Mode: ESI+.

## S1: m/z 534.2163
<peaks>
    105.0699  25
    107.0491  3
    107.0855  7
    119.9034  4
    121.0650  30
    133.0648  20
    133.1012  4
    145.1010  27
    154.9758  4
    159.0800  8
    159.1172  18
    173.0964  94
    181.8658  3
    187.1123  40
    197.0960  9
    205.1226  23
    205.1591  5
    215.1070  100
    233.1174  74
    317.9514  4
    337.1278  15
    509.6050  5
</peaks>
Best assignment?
C23H36NO13+; most likely C23H32O13 as [M+NH4]+. No structure assigned. It comes off at 172 s.
Fragment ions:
- 105.0699: C8H9+
- 107.0855: C8H11+
- 121.0650: C8H9O+
- 133.0648: C9H9O+
- 145.1010: C11H13+
- 159.0800: C11H11O+
- 159.1172: C12H15+
- 173.0964: C12H13O+
- 187.1123: C13H15O+
- 197.0960: C14H13O+
- 205.1226: C13H17O2+
- 205.1591: C14H21O+
- 215.1070: C14H15O2+
- 233.1174: C14H17O3+
- 337.1278: C17H21O7+

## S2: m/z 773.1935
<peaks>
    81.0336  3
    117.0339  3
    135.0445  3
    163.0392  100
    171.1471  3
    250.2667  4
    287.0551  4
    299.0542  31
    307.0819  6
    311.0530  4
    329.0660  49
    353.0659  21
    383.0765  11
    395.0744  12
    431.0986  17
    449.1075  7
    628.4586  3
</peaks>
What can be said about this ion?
C36H37O19+; most likely C36H36O19 as [M+H]+. No structure assigned. It comes off at 140 s.
Fragment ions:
- 163.0392: C9H7O3+
- 287.0551: C15H11O6+
- 299.0542: C16H11O6+
- 307.0819: C15H15O7+
- 329.0660: C17H13O7+
- 353.0659: C19H13O7+
- 383.0765: C20H15O8+
- 395.0744: C21H15O8+
- 431.0986: C21H19O10+
- 449.1075: C21H21O11+
Possible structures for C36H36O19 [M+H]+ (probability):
- 14% O=C(C=Cc1ccc(O)c(O)c1)OCC1OC(OC2C(c3c(O)cc4oc(-c5ccc(O)c(O)c5)cc(=O)c4c3O)OC(CO)C(O)C2O)C(O)C(O)C1O (in silico)
- 6% O=C(C=Cc1ccc(O)c(O)c1)OCC1OC(Oc2cc3oc(-c4ccc(O)c(O)c4)cc(=O)c3c(O)c2C2OC(CO)C(O)C(O)C2O)C(O)C(O)C1O (in silico)
- 80% something else

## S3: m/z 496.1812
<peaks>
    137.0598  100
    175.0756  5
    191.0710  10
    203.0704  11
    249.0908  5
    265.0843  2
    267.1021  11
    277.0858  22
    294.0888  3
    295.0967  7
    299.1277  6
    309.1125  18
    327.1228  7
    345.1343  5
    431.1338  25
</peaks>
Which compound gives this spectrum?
No confident match or formula. It comes off at 145 s.

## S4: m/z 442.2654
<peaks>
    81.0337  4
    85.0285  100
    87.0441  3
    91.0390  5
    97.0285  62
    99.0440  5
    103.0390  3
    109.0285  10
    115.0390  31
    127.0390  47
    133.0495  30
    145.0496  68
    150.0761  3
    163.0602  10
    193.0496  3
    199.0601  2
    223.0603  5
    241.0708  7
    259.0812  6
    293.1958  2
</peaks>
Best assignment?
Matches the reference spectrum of 2-octoxy-6-[[(2S,3R,4S,5R)-3,4,5-trihydroxyoxan-2-yl]oxymethyl]oxane-3,4,5-triol. Formula C19H36O10, ion [M+NH4]+, structure CCCCCCCCOC1OC(COC2OCC(O)C(O)C2O)C(O)C(O)C1O. Stereochemistry is not determined. It comes off at 183 s.
Fragment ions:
- 85.0285: C4H5O2+
- 87.0441: C4H7O2+
- 91.0390: C3H7O3+
- 97.0285: C5H5O2+
- 99.0440: C5H7O2+
- 103.0390: C4H7O3+
- 109.0285: C6H5O2+
- 115.0390: C5H7O3+
- 127.0390: C6H7O3+
- 133.0495: C5H9O4+
- 145.0496: C6H9O4+
- 150.0761: C5H12NO4+
- 163.0602: C6H11O5+
- 193.0496: C10H9O4+
- 199.0601: C9H11O5+
- 223.0603: C11H11O5+
- 241.0708: C11H13O6+
- 293.1958: C14H29O6+

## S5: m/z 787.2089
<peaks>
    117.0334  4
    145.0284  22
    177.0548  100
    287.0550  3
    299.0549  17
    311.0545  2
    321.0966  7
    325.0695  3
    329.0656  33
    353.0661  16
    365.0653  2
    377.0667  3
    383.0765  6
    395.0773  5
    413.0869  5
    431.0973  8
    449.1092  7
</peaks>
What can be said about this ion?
[M+H]+ of C37H38O19: COc1cc(C=CC(=O)OCC2OC(OC3C(c4c(O)cc5oc(-c6ccc(O)c(O)c6)cc(=O)c5c4O)OC(CO)C(O)C3O)C(O)C(O)C2O)ccc1O, or an isomer much like it. It comes off at 147 s.
Fragment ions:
- 145.0284: C9H5O2+
- 177.0548: C10H9O3+
- 299.0549: C16H11O6+
- 321.0966: C16H17O7+
- 329.0656: C17H13O7+
- 353.0661: C19H13O7+
- 383.0765: C20H15O8+
- 395.0773: C21H15O8+
- 413.0869: C21H17O9+
- 431.0973: C21H19O10+
- 449.1092: C21H21O11+
Possible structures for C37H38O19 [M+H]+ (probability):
- 19% COc1cc(C=CC(=O)OCC2OC(OC3C(c4c(O)cc5oc(-c6ccc(O)c(O)c6)cc(=O)c5c4O)OC(CO)C(O)C3O)C(O)C(O)C2O)ccc1O
- 8% 7-O-(6-feruoylglucosyl)isoorientin, COc1cc(C=CC(=O)OCC2OC(Oc3cc4oc(-c5ccc(O)c(O)c5)cc(=O)c4c(O)c3C3OC(CO)C(O)C(O)C3O)C(O)C(O)C2O)ccc1O
- 73% something else

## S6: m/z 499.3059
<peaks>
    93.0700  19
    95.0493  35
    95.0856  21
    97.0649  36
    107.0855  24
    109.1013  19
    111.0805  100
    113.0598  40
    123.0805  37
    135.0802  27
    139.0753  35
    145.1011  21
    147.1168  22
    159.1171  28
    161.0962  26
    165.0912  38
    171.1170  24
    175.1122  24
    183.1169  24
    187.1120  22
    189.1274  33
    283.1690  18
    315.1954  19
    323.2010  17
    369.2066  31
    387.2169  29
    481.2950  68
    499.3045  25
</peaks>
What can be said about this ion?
Composition C30H43O6+; not identified further. Class: Steroids and steroid derivatives. It comes off at 192 s.
Fragment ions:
- 93.0700: C7H9+
- 95.0493: C6H7O+
- 95.0856: C7H11+
- 97.0649: C6H9O+
- 107.0855: C8H11+
- 109.1013: C8H13+
- 111.0805: C7H11O+
- 113.0598: C6H9O2+
- 123.0805: C8H11O+
- 135.0802: C9H11O+
- 139.0753: C8H11O2+
- 145.1011: C11H13+
- 147.1168: C11H15+
- 159.1171: C12H15+
- 161.0962: C11H13O+
- 165.0912: C10H13O2+
- 171.1170: C13H15+
- 175.1122: C12H15O+
- 183.1169: C14H15+
- 187.1120: C13H15O+
- 189.1274: C13H17O+
- 283.1690: C19H23O2+
- 315.1954: C20H27O3+
- 323.2010: C22H27O2+
- 369.2066: C23H29O4+
- 387.2169: C23H31O5+
- 481.2950: C30H41O5+ (loss of H2O)
- 499.3045: C30H43O6+ precursor

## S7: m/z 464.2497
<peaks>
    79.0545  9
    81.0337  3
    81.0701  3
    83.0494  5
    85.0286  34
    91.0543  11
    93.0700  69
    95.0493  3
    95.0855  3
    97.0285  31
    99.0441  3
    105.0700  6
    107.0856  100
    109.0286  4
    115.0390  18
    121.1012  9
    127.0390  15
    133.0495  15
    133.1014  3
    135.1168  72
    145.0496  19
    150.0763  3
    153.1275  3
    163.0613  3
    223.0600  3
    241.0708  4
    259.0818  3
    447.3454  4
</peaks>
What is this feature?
[M+NH4]+ of C21H34O10; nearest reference CC1(C)C2CC=C(COC3OC(COC4OCC(O)(CO)C4O)C(O)C(O)C3O)C1C2, or a close isomer. The isomer [(1S,5R)-6,6-Dimethylbicyclo[3.1.1]hept-2-en-2-yl]methyl 6-O-alpha-L-arabinopyranosyl-beta-D-glucopyranoside (CC1(C)C2CC=C(COC3OC(COC4OCC(O)C(O)C4O)C(O)C(O)C3O)C1C2) fits about as well. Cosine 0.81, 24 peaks. It comes off at 184 s.
Fragment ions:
- 79.0545: C6H7+
- 85.0286: C4H5O2+
- 91.0543: C7H7+
- 93.0700: C7H9+
- 95.0855: C7H11+
- 97.0285: C5H5O2+
- 105.0700: C8H9+
- 107.0856: C8H11+
- 109.0286: C6H5O2+
- 115.0390: C5H7O3+
- 127.0390: C6H7O3+
- 133.0495: C5H9O4+
- 135.1168: C10H15+
- 145.0496: C6H9O4+
- 150.0763: C5H12NO4+
- 153.1275: C10H17O+
- 241.0708: C11H13O6+
- 259.0818: C11H15O7+

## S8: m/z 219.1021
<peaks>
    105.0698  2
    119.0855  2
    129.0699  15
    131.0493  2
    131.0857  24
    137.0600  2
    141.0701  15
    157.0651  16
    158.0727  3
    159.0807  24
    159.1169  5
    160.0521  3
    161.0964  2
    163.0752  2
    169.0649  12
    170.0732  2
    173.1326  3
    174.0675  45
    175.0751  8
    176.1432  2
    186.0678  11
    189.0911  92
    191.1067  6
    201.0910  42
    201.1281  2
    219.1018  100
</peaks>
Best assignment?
Composition C13H15O3+; not identified further. It comes off at 178 s.
Fragment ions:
- 129.0699: C10H9+ (loss of C3H6O3)
- 131.0857: C10H11+ (loss of C3H4O3)
- 141.0701: C11H9+ (loss of C2H6O3)
- 157.0651: C11H9O+ (loss of C2H6O2)
- 159.0807: C11H11O+ (loss of C2H4O2)
- 169.0649: C12H9O+ (loss of CH6O2)
- 174.0675: C11H10O2+•
- 175.0751: C11H11O2+ (loss of C2H4O)
- 186.0678: C12H10O2+•
- 189.0911: C12H13O2+ (loss of CH2O)
- 191.1067: C12H15O2+ (loss of CO)
- 201.0910: C13H13O2+ (loss of H2O)
- 219.1018: C13H15O3+ precursor

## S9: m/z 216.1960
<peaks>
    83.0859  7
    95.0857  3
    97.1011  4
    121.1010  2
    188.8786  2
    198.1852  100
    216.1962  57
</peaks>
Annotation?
C12H26NO2+; most likely C12H25NO2 as [M+H]+. No structure assigned. It comes off at 178 s.
Fragment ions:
- 83.0859: C6H11+
- 198.1852: C12H24NO+ (loss of H2O)
- 216.1962: C12H26NO2+ precursor
Possible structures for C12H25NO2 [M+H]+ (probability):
- 12% 12-Aminododecanoic acid, NCCCCCCCCCCCC(=O)O
- 88% something else

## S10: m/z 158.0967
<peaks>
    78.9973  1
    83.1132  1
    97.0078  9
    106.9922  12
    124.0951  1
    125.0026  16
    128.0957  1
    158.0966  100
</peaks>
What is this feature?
Unassigned. It comes off at 177 s.

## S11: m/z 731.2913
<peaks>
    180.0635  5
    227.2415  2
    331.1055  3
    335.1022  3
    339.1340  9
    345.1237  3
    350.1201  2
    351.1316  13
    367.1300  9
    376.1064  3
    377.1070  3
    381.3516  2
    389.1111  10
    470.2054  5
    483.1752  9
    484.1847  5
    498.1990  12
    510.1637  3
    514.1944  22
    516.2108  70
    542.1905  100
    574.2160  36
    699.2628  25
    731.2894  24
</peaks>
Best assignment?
Unknown. It comes off at 179 s.

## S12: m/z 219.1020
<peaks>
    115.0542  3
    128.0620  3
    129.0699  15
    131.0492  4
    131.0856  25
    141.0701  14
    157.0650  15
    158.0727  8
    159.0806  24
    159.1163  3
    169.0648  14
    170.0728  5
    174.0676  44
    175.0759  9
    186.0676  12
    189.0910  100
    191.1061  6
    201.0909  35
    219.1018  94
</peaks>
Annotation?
Composition C13H15O3+; not identified further. It comes off at 154 s.
Fragment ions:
- 129.0699: C10H9+ (loss of C3H6O3)
- 131.0856: C10H11+ (loss of C3H4O3)
- 141.0701: C11H9+ (loss of C2H6O3)
- 157.0650: C11H9O+ (loss of C2H6O2)
- 159.0806: C11H11O+ (loss of C2H4O2)
- 169.0648: C12H9O+ (loss of CH6O2)
- 174.0676: C11H10O2+•
- 175.0759: C11H11O2+ (loss of C2H4O)
- 186.0676: C12H10O2+•
- 189.0910: C12H13O2+ (loss of CH2O)
- 191.1061: C12H15O2+ (loss of CO)
- 201.0909: C13H13O2+ (loss of H2O)
- 219.1018: C13H15O3+ precursor
Possible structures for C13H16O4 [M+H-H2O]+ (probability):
- 7% COc1cc(C2OCC3COCC32)ccc1O
- 3% COc1cc(C23COCC2COC3)ccc1O
- 90% something else

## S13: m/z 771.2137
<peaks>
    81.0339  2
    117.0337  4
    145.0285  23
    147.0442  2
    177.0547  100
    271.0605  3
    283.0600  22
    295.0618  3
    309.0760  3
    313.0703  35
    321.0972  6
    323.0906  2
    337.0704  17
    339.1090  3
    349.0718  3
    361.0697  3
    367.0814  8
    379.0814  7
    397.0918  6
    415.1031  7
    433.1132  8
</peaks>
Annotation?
Composition C37H39O18+; not identified further. Class: Flavonoids. It comes off at 160 s.
Fragment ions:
- 117.0337: C8H5O+
- 145.0285: C9H5O2+
- 177.0547: C10H9O3+
- 283.0600: C16H11O5+
- 313.0703: C17H13O6+
- 321.0972: C16H17O7+
- 337.0704: C19H13O6+
- 367.0814: C20H15O7+
- 379.0814: C21H15O7+
- 397.0918: C21H17O8+
- 415.1031: C21H19O9+
- 433.1132: C21H21O10+

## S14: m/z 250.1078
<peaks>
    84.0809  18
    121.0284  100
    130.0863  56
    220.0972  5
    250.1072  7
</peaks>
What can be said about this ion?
C13H16NO4+; most likely C13H15NO4 as [M+H]+. No structure assigned. It comes off at 152 s.
Fragment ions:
- 84.0809: C5H10N+
- 121.0284: C7H5O2+
- 130.0863: C6H12NO2+
- 220.0972: C12H14NO3+ (loss of CH2O)
- 250.1072: C13H16NO4+ precursor
Possible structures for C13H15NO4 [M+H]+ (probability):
- 12% 1-(4-hydroxybenzoyl)piperidine-2-carboxylic acid, O=C(O)C1CCCCN1C(=O)c1ccc(O)cc1
- 5% 1-(4-hydroxybenzoyl)-2-methylpyrrolidine-2-carboxylic acid, CC1(C(=O)O)CCCN1C(=O)c1ccc(O)cc1
- 83% something else

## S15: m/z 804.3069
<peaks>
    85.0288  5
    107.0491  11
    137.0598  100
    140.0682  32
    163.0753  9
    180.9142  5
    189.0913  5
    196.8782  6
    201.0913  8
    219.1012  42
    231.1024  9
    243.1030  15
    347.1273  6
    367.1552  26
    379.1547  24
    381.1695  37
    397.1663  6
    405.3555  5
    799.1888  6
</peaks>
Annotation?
No annotation. It comes off at 192 s.

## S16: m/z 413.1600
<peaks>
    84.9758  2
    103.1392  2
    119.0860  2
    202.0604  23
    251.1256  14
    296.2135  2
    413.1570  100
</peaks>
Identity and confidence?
Unknown. It comes off at 186 s.

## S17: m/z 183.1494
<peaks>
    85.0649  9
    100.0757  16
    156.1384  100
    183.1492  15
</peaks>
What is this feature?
C10H19N2O+; most likely C10H18N2O as [M+H]+. No structure assigned. It comes off at 171 s.
Fragment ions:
- 85.0649: C5H9O+ (loss of C5H10N2)
- 100.0757: C5H10NO+ (loss of C5H9N)
- 156.1384: C9H18NO+ (loss of HCN)
- 183.1492: C10H19N2O+ precursor

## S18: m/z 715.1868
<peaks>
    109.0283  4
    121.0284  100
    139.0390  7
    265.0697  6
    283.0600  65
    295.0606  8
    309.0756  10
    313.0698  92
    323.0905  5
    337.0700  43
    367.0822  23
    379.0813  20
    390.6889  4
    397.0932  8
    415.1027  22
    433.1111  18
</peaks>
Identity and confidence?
C34H35O17+; most likely C34H34O17 as [M+H]+. No structure assigned. Class: Flavonoids. It comes off at 152 s.
Fragment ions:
- 109.0283: C6H5O2+
- 121.0284: C7H5O2+
- 139.0390: C7H7O3+
- 265.0697: C13H13O6+
- 283.0600: C16H11O5+
- 295.0606: C17H11O5+
- 309.0756: C18H13O5+
- 313.0698: C17H13O6+
- 323.0905: C19H15O5+
- 337.0700: C19H13O6+
- 367.0822: C20H15O7+
- 379.0813: C21H15O7+
- 397.0932: C21H17O8+
- 415.1027: C21H19O9+
- 433.1111: C21H21O10+
Possible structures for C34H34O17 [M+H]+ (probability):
- 15% O=C(OCC1OC(OC2C(c3c(O)cc4oc(-c5ccc(O)cc5)cc(=O)c4c3O)OC(CO)C(O)C2O)C(O)C(O)C1O)c1ccc(O)cc1 (in silico)
- 6% O=C(OCC1OC(Oc2cc3oc(-c4ccc(O)cc4)cc(=O)c3c(O)c2C2OC(CO)C(O)C(O)C2O)C(O)C(O)C1O)c1ccc(O)cc1 (in silico)
- 79% something else

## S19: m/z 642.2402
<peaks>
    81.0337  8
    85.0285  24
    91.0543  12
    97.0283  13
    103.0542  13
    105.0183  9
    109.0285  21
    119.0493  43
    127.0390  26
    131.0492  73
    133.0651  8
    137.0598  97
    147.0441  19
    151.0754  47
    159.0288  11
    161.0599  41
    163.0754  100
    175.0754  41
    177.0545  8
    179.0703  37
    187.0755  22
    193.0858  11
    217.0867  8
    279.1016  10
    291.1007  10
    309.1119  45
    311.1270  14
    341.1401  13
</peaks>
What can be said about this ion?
C29H40NO15+; most likely C29H36O15 as [M+NH4]+. No structure assigned. It comes off at 146 s.
Fragment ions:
- 81.0337: C5H5O+
- 85.0285: C4H5O2+
- 91.0543: C7H7+
- 97.0283: C5H5O2+
- 103.0542: C8H7+
- 105.0183: C3H5O4+
- 109.0285: C6H5O2+
- 119.0493: C8H7O+
- 127.0390: C6H7O3+
- 131.0492: C9H7O+
- 133.0651: C9H9O+
- 137.0598: C8H9O2+
- 147.0441: C9H7O2+
- 151.0754: C9H11O2+
- 159.0288: C6H7O5+
- 161.0599: C10H9O2+
- 163.0754: C10H11O2+
- 175.0754: C11H11O2+
- 177.0545: C10H9O3+
- 179.0703: C10H11O3+
- 187.0755: C12H11O2+
- 193.0858: C11H13O3+
- 217.0867: C13H13O3+
- 279.1016: C18H15O3+
- 291.1007: C19H15O3+
- 309.1119: C19H17O4+
- 311.1270: C19H19O4+
- 341.1401: C20H21O5+
Possible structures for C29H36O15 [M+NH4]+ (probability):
- 6% COc1cc(C=CCO)ccc1OC(CO)C(O)c1ccc(OC2OC(COC(=O)CC(=O)O)C(O)C(O)C2O)c(OC)c1 (in silico)
- 4% COc1cc(C(OC2OC(COC(=O)CC(=O)O)C(O)C(O)C2O)C(CO)Oc2ccc(C=CCO)cc2OC)ccc1O (in silico)
- 90% something else

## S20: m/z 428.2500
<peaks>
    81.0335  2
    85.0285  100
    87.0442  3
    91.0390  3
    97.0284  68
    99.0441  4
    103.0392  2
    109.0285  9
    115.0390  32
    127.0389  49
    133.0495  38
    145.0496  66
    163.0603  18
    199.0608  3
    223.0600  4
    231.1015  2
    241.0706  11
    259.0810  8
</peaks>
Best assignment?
C18H38NO10+; most likely C18H34O10 as [M+NH4]+. No structure assigned. It comes off at 159 s.
Fragment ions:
- 85.0285: C4H5O2+
- 97.0284: C5H5O2+
- 109.0285: C6H5O2+
- 115.0390: C5H7O3+
- 127.0389: C6H7O3+
- 133.0495: C5H9O4+
- 145.0496: C6H9O4+
- 163.0603: C6H11O5+

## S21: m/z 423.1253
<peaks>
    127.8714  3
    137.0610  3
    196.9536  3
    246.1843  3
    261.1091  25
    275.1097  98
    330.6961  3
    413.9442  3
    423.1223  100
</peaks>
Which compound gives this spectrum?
No annotation. It comes off at 148 s.

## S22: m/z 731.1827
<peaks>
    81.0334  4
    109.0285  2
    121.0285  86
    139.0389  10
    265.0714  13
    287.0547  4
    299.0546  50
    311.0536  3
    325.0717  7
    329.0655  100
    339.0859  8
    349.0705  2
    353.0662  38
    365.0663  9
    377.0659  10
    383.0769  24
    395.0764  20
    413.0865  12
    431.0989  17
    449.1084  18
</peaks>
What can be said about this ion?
C34H35O18+; most likely C34H34O18 as [M+H]+. No structure assigned. It comes off at 139 s.
Fragment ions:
- 121.0285: C7H5O2+
- 139.0389: C7H7O3+
- 265.0714: C13H13O6+
- 299.0546: C16H11O6+
- 325.0717: C18H13O6+
- 329.0655: C17H13O7+
- 339.0859: C19H15O6+
- 353.0662: C19H13O7+
- 365.0663: C20H13O7+
- 377.0659: C21H13O7+
- 383.0769: C20H15O8+
- 395.0764: C21H15O8+
- 413.0865: C21H17O9+
- 431.0989: C21H19O10+
- 449.1084: C21H21O11+

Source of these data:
Source: Cucumis melo
MS platform: q-exactive
Run details: treatment: untreated seeds (control); material: root; time: 45 days plant
Dataset: Bacterized plants 2 - control and 3610
